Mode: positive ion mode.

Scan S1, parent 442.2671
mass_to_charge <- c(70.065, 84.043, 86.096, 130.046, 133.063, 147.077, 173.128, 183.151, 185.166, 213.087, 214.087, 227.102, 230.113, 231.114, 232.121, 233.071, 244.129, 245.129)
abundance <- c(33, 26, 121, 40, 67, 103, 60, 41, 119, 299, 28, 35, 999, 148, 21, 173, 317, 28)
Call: Ion C20H36N5O6+, likely [M+H]+ of C20H35N5O6; structure open. (p = 0.94). It comes off at 106 s.
Peak formulas, by exact mass: 86.096: C5H12N+; 147.077: C5H11N2O3+; 173.128: C8H17N2O2+; 183.151: C10H19N2O+; 185.166: C10H21N2O+; 213.087: C9H13N2O4+; 230.113: C9H16N3O4+; 233.071: C15H9N2O+; 244.129: C10H18N3O4+
Ranked candidates for C20H35N5O6 [M+H]+: CCC(C)C(N)C(=O)NC(C(=O)N1CCCC1C(=O)NC(CC(N)=O)C(=O)O)C(C)C (in silico) 0.08; CC(C)CC(N)C(=O)NC(C(=O)N1CCCC1C(=O)NC(CC(N)=O)C(=O)O)C(C)C (in silico) 0.04; something else 0.88

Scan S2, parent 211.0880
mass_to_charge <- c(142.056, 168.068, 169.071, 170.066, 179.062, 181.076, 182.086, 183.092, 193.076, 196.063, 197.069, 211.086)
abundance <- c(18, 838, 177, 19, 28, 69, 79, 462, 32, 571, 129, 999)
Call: Pyocyanin, C[n+]1c2ccccc2nc2c([O-])cccc21; C13H10N2O, [M+H]+. No standard was run. (p = 0.90). It comes off at 106 s.
Peak formulas, by exact mass: 181.076: C12H9N2+ (loss of CH2O); 183.092: C12H11N2+ (loss of CO); 197.069: C12H9N2O+ (loss of CH2); 211.086: C13H11N2O+ precursor
Ranked candidates for C13H10N2O [M+H]+: Pyocyanin, C[n+]1c2ccccc2nc2c([O-])cccc21 0.90; something else 0.10

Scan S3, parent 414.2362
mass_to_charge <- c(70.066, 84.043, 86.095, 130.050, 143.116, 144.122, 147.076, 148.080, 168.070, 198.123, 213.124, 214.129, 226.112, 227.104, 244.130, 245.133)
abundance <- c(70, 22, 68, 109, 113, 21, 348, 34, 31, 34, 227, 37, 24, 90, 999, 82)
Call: Ion C18H32N5O6+, likely [M+H]+ of C18H31N5O6; structure open. (p = 0.96). It comes off at 112 s.
Peak formulas, by exact mass: 70.066: C4H8N+; 86.095: C5H12N+; 130.050: C5H8NO3+; 147.076: C5H11N2O3+; 213.124: C10H17N2O3+; 227.104: C10H15N2O4+; 244.130: C10H18N3O4+
Ranked candidates for C18H31N5O6 [M+H]+: CCC(C)C(NC(=O)CN)C(=O)N1CCCC1C(=O)NC(CCC(N)=O)C(=O)O (in silico) 0.11; CC(C)CC(NC(=O)CN)C(=O)N1CCCC1C(=O)NC(CCC(N)=O)C(=O)O (in silico) 0.05; something else 0.84

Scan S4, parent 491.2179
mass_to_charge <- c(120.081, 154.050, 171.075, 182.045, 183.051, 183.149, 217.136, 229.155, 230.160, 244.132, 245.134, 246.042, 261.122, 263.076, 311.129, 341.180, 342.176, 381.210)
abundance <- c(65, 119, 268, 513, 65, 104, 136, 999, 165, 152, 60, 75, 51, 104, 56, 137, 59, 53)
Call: Ion C20H35N4O8S+, likely [M+H]+ of C20H34N4O8S; structure open. (p = 0.95). It comes off at 115 s.
Peak formulas, by exact mass: 120.081: C8H10N+; 154.050: C7H8NO3+; 171.075: C7H11N2O3+; 182.045: C8H8NO4+; 183.149: C10H19N2O+; 217.136: C10H21N2OS+; 229.155: C11H21N2O3+; 342.176: C17H28NO4S+

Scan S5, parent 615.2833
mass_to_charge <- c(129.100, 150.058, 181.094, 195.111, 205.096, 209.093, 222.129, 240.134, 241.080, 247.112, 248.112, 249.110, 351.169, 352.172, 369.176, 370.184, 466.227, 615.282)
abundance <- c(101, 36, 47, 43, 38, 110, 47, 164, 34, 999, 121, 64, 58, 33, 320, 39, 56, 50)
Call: Ion C26H43N6O9S+, likely [M+H]+ of C26H42N6O9S; structure open. (p = 0.96). It comes off at 117 s.
Peak formulas, by exact mass: 181.094: C4H13N4O4+; 240.134: C11H18N3O3+; 615.282: C26H43N6O9S+ precursor
Ranked candidates for C26H42N6O9S [M+H]+: CSCCC(NC(=O)C1CCCN1C(=O)C(CCC(=O)O)NC(=O)C(CCCCN)NC(=O)C1CCC(=O)N1)C(=O)O (in silico) 0.22; something else 0.78

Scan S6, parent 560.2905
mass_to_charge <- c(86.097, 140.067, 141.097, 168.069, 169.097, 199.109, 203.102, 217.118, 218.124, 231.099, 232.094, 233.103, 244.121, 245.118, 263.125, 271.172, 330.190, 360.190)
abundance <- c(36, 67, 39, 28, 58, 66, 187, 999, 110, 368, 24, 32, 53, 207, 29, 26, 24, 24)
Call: Composition C24H42N5O10+; not identified further. (p = 0.94). It comes off at 125 s.
Peak formulas, by exact mass: 169.097: C8H13N2O2+; 199.109: C9H15N2O3+; 203.102: C8H15N2O4+; 217.118: C9H17N2O4+; 244.121: C12H14N5O+; 245.118: C15H17O3+

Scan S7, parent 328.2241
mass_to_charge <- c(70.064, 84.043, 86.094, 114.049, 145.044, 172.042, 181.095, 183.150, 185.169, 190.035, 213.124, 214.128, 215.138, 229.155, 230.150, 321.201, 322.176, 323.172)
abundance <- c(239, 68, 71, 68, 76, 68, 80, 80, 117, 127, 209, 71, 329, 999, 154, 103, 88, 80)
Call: Composition C16H30N3O4+; not identified further. (p = 0.97). It comes off at 127 s.
Peak formulas, by exact mass: 70.064: C4H8N+; 84.043: C4H6NO+; 181.095: C9H13N2O2+; 183.150: C10H19N2O+; 213.124: C10H17N2O3+; 215.138: C10H19N2O3+; 229.155: C11H21N2O3+ (loss of C5H9NO); 230.150: C10H20N3O3+ (loss of C6H10O)
Ranked candidates for C16H29N3O4 [M+H]+: Diprotin B, CC(C)CC(NC(=O)C1CCCN1C(=O)C(N)C(C)C)C(=O)O 0.20; CCC(C)C(NC(=O)C1CCCN1C(=O)C(N)C(C)C)C(=O)O 0.18; Ile-Pro-Val, CCC(C)C(N)C(=O)N1CCCC1C(=O)NC(C(=O)O)C(C)C 0.09; something else 0.53

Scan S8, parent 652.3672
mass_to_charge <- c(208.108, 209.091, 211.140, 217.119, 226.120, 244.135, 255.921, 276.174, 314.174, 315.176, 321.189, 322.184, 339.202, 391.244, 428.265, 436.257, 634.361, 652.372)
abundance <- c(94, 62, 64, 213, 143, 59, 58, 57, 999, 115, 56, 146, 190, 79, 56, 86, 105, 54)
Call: Ion C30H50N7O9+, likely [M+H]+ of C30H49N7O9; structure open. (p = 0.95). It comes off at 127 s.
Peak formulas, by exact mass: 208.108: C10H14N3O2+; 209.091: C10H13N2O3+; 211.140: C6H19N4O4+; 634.361: C30H48N7O8+ (loss of H2O); 652.372: C30H50N7O9+ precursor
Ranked candidates for C30H49N7O9 [M+H]+: CC(C)CC(NC(=O)C1CCCN1C(=O)C(N)CCC(N)=O)C(=O)N1CCCC1C(=O)N1CCCC1C(=O)NC(C(=O)O)C(C)O (in silico) 0.08; CCC(C)C(NC(=O)C1CCCN1C(=O)C(N)CCC(N)=O)C(=O)N1CCCC1C(=O)N1CCCC1C(=O)NC(C(=O)O)C(C)O (in silico) 0.04; something else 0.88

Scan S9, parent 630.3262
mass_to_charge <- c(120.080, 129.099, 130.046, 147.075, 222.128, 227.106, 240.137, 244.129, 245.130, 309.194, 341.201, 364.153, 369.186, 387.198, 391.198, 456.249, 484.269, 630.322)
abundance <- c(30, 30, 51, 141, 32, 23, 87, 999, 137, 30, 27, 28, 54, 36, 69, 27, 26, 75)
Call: Ion C30H44N7O8+, likely [M+H]+ of C30H43N7O8; structure open. (p = 0.96). It comes off at 131 s.
Peak formulas, by exact mass: 147.075: C5H11N2O3+; 369.186: C15H25N6O5+; 630.322: C30H44N7O8+ precursor
Ranked candidates for C30H43N7O8 [M+H]+: NCCCCC(NC(=O)C1CCC(=O)N1)C(=O)NC(Cc1ccccc1)C(=O)N1CCCC1C(=O)NC(CCC(N)=O)C(=O)O (in silico) 0.23; something else 0.77

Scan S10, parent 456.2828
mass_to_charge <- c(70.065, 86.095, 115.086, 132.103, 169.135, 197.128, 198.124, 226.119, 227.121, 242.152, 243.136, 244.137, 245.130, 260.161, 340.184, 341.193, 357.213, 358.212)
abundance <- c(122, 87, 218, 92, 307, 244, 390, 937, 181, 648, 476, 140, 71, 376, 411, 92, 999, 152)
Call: Ion C21H38N5O6+, likely [M+H]+ of C21H37N5O6; structure open. (p = 0.97). It comes off at 140 s.
Peak formulas, by exact mass: 70.065: C4H8N+; 86.095: C5H12N+; 115.086: C5H11N2O+; 132.103: C6H14NO2+; 169.135: C9H17N2O+; 197.128: C10H17N2O2+; 198.124: C9H16N3O2+; 226.119: C10H16N3O3+; 260.161: C11H22N3O4+; 340.184: C16H26N3O5+; 341.193: C18H29O6+; 357.213: C16H29N4O5+ (loss of C5H9NO)
Ranked candidates for C21H37N5O6 [M+H]+: CC(C)CC(NC(=O)C(CCC(N)=O)NC(=O)C1CCCN1C(=O)C(N)C(C)C)C(=O)O (in silico) 0.15; CCC(C)C(NC(=O)C(CCC(N)=O)NC(=O)C1CCCN1C(=O)C(N)C(C)C)C(=O)O (in silico) 0.05; something else 0.80

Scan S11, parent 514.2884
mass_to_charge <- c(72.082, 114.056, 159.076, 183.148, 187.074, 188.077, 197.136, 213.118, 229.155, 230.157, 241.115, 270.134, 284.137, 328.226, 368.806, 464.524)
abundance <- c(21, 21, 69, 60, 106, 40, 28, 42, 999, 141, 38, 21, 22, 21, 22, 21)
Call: Composition C23H40N5O8+; not identified further. (p = 0.98). It comes off at 142 s.
Peak formulas, by exact mass: 159.076: C6H11N2O3+; 183.148: C10H19N2O+; 187.074: C12H11O2+; 213.118: C5H17N4O5+; 229.155: C11H21N2O3+

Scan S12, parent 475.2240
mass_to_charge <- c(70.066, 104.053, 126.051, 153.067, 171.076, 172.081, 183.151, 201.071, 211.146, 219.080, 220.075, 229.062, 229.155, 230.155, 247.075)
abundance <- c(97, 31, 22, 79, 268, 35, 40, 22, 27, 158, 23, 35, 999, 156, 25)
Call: Composition C20H35N4O7S+; not identified further. (p = 1.00). It comes off at 144 s.
Peak formulas, by exact mass: 70.066: C4H8N+; 153.067: C7H9N2O2+; 171.076: C7H11N2O3+; 183.151: C10H19N2O+; 229.155: C11H21N2O3+

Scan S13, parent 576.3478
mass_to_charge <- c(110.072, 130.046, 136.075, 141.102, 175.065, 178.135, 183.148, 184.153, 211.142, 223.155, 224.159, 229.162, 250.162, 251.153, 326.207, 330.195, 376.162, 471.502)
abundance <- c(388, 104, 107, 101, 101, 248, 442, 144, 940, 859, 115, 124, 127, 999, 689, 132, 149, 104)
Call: Ion C28H46N7O6+, likely [M+H]+ of C28H45N7O6; structure open. Likely class: Polypeptides. (p = 0.93). It comes off at 149 s.
Peak formulas, by exact mass: 110.072: C5H8N3+; 136.075: C8H10NO+; 141.102: C7H13N2O+; 178.135: C10H16N3+; 376.162: C17H22N5O5+
Ranked candidates for C28H45N7O6 [M+H]+: CC(C)CC(NC(=O)C1CCCN1C(=O)C(CC(C)C)NC(=O)C(N)Cc1cnc[nH]1)C(=O)N1CCCC1C(=O)O 0.13; CCC(C)C(NC(=O)C1CCCN1C(=O)C(NC(=O)C(N)Cc1cnc[nH]1)C(C)CC)C(=O)N1CCCC1C(=O)O (in silico) 0.04; CCC(C)C(NC(=O)C(N)Cc1cnc[nH]1)C(=O)N1CCCC1C(=O)NC(CC(C)C)C(=O)N1CCCC1C(=O)O (in silico) 0.03; something else 0.80

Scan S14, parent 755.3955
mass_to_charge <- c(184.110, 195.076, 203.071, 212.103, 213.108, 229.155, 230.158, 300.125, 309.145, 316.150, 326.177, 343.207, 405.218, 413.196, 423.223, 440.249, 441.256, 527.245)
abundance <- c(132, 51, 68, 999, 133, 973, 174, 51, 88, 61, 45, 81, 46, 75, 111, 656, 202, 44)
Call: Ion C33H55N8O12+, likely [M+H]+ of C33H54N8O12; structure open. (p = 0.96). It comes off at 150 s.
Peak formulas, by exact mass: 184.110: C13H14N+; 212.103: C9H14N3O3+; 229.155: C11H21N2O3+

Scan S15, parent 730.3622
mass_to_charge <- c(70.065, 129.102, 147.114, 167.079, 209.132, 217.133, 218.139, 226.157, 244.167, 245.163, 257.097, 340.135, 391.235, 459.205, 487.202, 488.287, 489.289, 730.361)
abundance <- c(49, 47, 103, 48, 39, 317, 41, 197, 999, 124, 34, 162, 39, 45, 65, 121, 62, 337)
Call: Ion C35H52N7O8S+, likely [M+H]+ of C35H51N7O8S; structure open. Likely class: Polypeptides. (p = 0.99). It comes off at 156 s.
Peak formulas, by exact mass: 70.065: C4H8N+; 129.102: C6H13N2O+; 147.114: C6H15N2O2+; 217.133: C13H17N2O+; 730.361: C35H52N7O8S+ precursor
Ranked candidates for C35H51N7O8S [M+H]+: CSCCC(NC(=O)C1CCC(=O)N1)C(=O)N1CCCC1C(=O)NC(Cc1ccccc1)C(=O)N1CCCC1C(=O)NC(CCCCN)C(=O)O (in silico) 0.22; something else 0.78

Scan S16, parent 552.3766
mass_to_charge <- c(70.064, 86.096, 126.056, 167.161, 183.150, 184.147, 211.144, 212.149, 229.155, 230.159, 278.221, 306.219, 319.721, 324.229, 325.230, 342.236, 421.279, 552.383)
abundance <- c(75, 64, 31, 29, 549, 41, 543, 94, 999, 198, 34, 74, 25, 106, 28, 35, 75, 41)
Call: Ion C28H50N5O6+, likely [M+H]+ of C28H49N5O6; structure open. (p = 0.95). It comes off at 179 s.
Peak formulas, by exact mass: 70.064: C4H8N+; 86.096: C5H12N+; 183.150: C10H19N2O+; 211.144: C11H19N2O2+; 229.155: C11H21N2O3+; 306.219: C17H28N3O2+; 324.229: C17H30N3O3+; 421.279: C22H37N4O4+
Ranked candidates for C28H49N5O6 [M+H]+: CC(C)CC(N)C(=O)N1CCCC1C(=O)NC(CC(C)C)C(=O)N1CCCC1C(=O)NC(CC(C)C)C(=O)O 0.33; CCC(C)C(N)C(=O)N1CCCC1C(=O)NC(C(=O)N1CCCC1C(=O)NC(C(=O)O)C(C)CC)C(C)CC (in silico) 0.10; something else 0.57

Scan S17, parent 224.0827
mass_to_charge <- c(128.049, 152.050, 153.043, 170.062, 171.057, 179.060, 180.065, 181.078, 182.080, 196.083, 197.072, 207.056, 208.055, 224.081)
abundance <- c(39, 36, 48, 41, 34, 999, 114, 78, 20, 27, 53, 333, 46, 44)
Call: Ion C13H10N3O+, likely [M+H]+ of C13H9N3O; structure open. (p = 0.91). It comes off at 185 s.
Peak formulas, by exact mass: 170.062: C11H8NO+ (loss of C2H2N2); 179.060: C12H7N2+ (loss of CH3NO); 197.072: C12H9N2O+ (loss of HCN); 207.056: C13H7N2O+ (loss of NH3); 224.081: C13H10N3O+ precursor
Ranked candidates for C13H9N3O [M+H]+: phenazine-1-carboxamide, NC(=O)c1cccc2nc3ccccc3nc12 0.45; something else 0.55

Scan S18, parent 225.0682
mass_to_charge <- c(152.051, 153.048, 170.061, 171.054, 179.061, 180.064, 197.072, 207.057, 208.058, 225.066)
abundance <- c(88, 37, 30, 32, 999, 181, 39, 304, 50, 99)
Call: phenazine-1-carboxylic acid, O=C(O)c1cccc2nc3ccccc3nc12; C13H8N2O2, [M+H]+. No standard was run. (p = 0.96). It comes off at 204 s.
Peak formulas, by exact mass: 152.051: C11H6N+ (loss of C2H3NO2); 179.061: C12H7N2+ (loss of CH2O2); 207.057: C13H7N2O+ (loss of H2O); 225.066: C13H9N2O2+ precursor
Ranked candidates for C13H8N2O2 [M+H]+: phenazine-1-carboxylic acid, O=C(O)c1cccc2nc3ccccc3nc12 0.96; something else 0.04

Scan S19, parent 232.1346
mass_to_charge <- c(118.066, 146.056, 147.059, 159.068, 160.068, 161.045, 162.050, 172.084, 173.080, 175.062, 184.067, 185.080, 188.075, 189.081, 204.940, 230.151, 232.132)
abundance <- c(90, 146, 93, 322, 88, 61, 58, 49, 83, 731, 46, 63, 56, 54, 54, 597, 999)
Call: Ion C14H18NO2+, likely [M+H]+ of C14H17NO2; structure open. (p = 0.90). It comes off at 209 s.
Peak formulas, by exact mass: 118.066: C8H8N+; 232.132: C14H18NO2+ precursor

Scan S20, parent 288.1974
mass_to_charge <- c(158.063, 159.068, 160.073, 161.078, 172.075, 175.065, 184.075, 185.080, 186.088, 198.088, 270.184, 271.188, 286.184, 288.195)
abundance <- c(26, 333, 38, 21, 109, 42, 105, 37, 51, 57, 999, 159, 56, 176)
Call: Composition C18H26NO2+; not identified further. Likely class: Quinolines and derivatives. (p = 1.00). It comes off at 225 s.
Peak formulas, by exact mass: 172.075: C11H10NO+; 270.184: C18H24NO+ (loss of H2O); 288.195: C18H26NO2+ precursor

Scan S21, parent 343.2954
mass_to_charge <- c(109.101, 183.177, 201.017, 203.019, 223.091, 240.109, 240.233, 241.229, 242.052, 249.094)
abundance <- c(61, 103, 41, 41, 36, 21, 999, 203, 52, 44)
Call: Composition C19H39N2O3+; not identified further. (p = 1.00). It comes off at 234 s.
Peak formulas, by exact mass: 109.101: C8H13+; 240.233: C15H30NO+; 241.229: C14H29N2O+

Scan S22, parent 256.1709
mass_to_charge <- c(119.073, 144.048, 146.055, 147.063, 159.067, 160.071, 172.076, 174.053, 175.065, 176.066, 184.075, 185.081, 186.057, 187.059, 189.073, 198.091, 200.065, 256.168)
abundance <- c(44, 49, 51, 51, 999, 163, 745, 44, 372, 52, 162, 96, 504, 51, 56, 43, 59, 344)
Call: Composition C17H22NO+; not identified further. May be an in-source fragment. (p = 1.00). It comes off at 250 s.
Peak formulas, by exact mass: 172.076: C11H10NO+ (loss of C6H12); 184.075: C12H10NO+ (loss of C5H12); 198.091: C13H12NO+ (loss of C4H10); 256.168: C17H22NO+ precursor

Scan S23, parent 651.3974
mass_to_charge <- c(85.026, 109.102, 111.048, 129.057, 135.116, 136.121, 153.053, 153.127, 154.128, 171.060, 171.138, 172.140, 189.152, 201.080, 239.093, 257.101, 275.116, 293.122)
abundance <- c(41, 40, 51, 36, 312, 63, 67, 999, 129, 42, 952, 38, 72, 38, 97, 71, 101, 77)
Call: Composition C32H59O13+; not identified further. (p = 1.00). It comes off at 296 s.
Peak formulas, by exact mass: 109.102: C8H13+; 135.116: C10H15+; 153.053: C8H9O3+; 153.127: C10H17O+; 171.138: C10H19O2+; 239.093: C12H15O5+; 257.101: C12H17O6+; 293.122: C12H21O8+

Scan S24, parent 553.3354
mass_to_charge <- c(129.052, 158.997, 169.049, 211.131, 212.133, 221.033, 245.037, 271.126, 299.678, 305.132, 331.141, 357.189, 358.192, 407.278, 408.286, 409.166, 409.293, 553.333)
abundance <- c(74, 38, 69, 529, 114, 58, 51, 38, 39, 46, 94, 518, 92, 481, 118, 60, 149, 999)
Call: Ion C28H50NaO9+, likely [M+Na]+ of C28H50O9; structure open. Likely class: Fatty Acyls. (p = 0.92). It comes off at 335 s.
Peak formulas, by exact mass: 129.052: C4H10NaO3+; 331.141: C15H23O8+; 407.278: C22H40NaO5+; 553.333: C28H50NaO9+ precursor
Ranked candidates for C28H50O9 [M+Na]+: CCCCCCC=CCC(CC(=O)OC(CCCCCCC)CC(=O)O)OC1OC(C)C(O)C(O)C1O 0.19; CCCCCCCC=CC(CC(=O)O)OC(=O)CC(CCCCCCC)OC1OC(C)C(O)C(O)C1O (in silico) 0.10; something else 0.71

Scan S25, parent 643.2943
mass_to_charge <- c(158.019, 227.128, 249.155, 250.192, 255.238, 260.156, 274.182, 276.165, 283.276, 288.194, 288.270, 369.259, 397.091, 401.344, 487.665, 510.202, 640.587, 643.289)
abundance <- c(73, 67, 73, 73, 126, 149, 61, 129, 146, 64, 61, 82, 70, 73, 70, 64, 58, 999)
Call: Ion C33H50NaO7P2+, likely [M+Na]+ of C33H50O7P2; structure open. Another ion of the same compound would help confirm this. (p = 0.92). It comes off at 427 s.
Peak formulas, by exact mass: 397.091: C16H24NaO6P2+; 401.344: C27H45O2+; 643.289: C33H50NaO7P2+ precursor

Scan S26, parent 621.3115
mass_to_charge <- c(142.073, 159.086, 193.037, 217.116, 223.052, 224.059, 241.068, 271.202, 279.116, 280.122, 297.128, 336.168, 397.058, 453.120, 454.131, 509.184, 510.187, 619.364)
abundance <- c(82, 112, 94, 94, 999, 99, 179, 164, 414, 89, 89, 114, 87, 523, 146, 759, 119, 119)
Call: Ion C33H51O7P2+, likely [M+H]+ of C33H50O7P2; structure open. (p = 0.93). It comes off at 428 s.
Peak formulas, by exact mass: 193.037: C3H15O5P2+; 397.058: C17H19O7P2+; 453.120: C21H27O7P2+; 509.184: C25H35O7P2+
Ranked candidates for C33H50O7P2 [M+H]+: CC(C)(C)c1ccc(OP2OCC3(CO2)COP(=O)(Oc2ccc(C(C)(C)C)cc2C(C)(C)C)OC3)c(C(C)(C)C)c1 0.45; something else 0.55

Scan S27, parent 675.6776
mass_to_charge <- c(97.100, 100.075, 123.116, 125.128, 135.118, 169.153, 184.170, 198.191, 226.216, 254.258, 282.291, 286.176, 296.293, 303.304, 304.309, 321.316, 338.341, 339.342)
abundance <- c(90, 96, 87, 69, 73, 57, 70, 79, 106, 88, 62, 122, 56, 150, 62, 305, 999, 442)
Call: Composition C44H87N2O2+; not identified further. (p = 0.97). It comes off at 431 s.
Peak formulas, by exact mass: 97.100: C7H13+; 100.075: C5H10NO+; 123.116: C9H15+; 135.118: C10H15+; 184.170: C11H22NO+; 226.216: C14H28NO+; 296.293: C19H38NO+; 321.316: C22H41O+; 338.341: C22H44NO+

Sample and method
Organism: Pseudomonas aeruginosa
Mass spectrometer: microTOF LC
Preparation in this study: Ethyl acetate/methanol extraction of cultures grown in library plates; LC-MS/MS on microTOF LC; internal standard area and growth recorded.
Strain: PA14
Genotype: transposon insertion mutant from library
Extract: ethyl acetate/methanol
Title: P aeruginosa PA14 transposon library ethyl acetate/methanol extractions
Keywords: proteomics
Repository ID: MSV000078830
